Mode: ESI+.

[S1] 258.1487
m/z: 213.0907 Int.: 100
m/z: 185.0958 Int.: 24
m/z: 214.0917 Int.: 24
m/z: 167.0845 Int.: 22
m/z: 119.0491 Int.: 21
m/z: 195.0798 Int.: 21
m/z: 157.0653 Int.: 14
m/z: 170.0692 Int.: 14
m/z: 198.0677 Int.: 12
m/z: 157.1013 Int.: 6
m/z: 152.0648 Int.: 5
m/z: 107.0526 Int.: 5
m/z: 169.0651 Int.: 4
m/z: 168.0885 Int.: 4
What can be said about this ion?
The ion is C16H20NO2+. RT 3.0 min.
Assigned peaks: m/z 119.0491 C8H7O+ | m/z 157.0653 C11H9O+ | m/z 157.1013 C12H13+ | m/z 167.0845 C13H11+ (loss of C3H9NO2) | m/z 169.0651 C12H9O+ (loss of C4H11NO) | m/z 185.0958 C13H13O+ (loss of C3H7NO) | m/z 195.0798 C14H11O+ (loss of C2H9NO) | m/z 213.0907 C14H13O2+ (loss of C2H7N)

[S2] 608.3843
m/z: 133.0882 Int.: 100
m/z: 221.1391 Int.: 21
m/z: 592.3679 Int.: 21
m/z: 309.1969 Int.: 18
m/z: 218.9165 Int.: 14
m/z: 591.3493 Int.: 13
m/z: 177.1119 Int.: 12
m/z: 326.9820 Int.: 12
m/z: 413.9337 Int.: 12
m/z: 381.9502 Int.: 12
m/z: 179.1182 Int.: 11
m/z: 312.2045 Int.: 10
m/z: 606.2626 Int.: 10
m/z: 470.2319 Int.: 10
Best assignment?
The ion is C26H58NO14+. Class: Organooxygen compounds. RT 3.2 min.
Assigned peaks: m/z 177.1119 C8H17O4+ | m/z 221.1391 C10H21O5+

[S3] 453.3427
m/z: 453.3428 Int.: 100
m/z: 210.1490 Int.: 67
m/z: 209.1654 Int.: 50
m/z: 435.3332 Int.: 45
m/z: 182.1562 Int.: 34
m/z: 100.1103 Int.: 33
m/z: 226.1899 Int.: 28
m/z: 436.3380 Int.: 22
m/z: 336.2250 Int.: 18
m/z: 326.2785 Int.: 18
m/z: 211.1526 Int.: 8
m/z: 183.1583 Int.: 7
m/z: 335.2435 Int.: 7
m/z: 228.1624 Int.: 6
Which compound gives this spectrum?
The ion is C24H45N4O4+. Class: Lactams. RT 3.2 min.
Assigned peaks: m/z 209.1654 C12H21N2O+ | m/z 210.1490 C12H20NO2+ | m/z 226.1899 C12H24N3O+ | m/z 326.2785 C18H36N3O2+ | m/z 335.2435 C18H31N4O2+ | m/z 336.2250 C18H30N3O3+ | m/z 435.3332 C24H43N4O3+ (loss of H2O) | m/z 453.3428 precursor

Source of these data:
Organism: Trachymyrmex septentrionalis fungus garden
Instrument: maXis
Preparation in this study: Fungus garden extracted with DCM:MeOH 2:1; UPLC on Kinetex 1.7 um C18 column (50x2.1 mm) with maXis Q-TOF (Bruker) ESI MS/MS.
Method: C18 UHPLC, maXis Q-TOF ESI
Extract: DCM:MeOH 2:1
Material: fungus garden
Dataset: 20180213 NSF FGA metadata MassIVE
Accession: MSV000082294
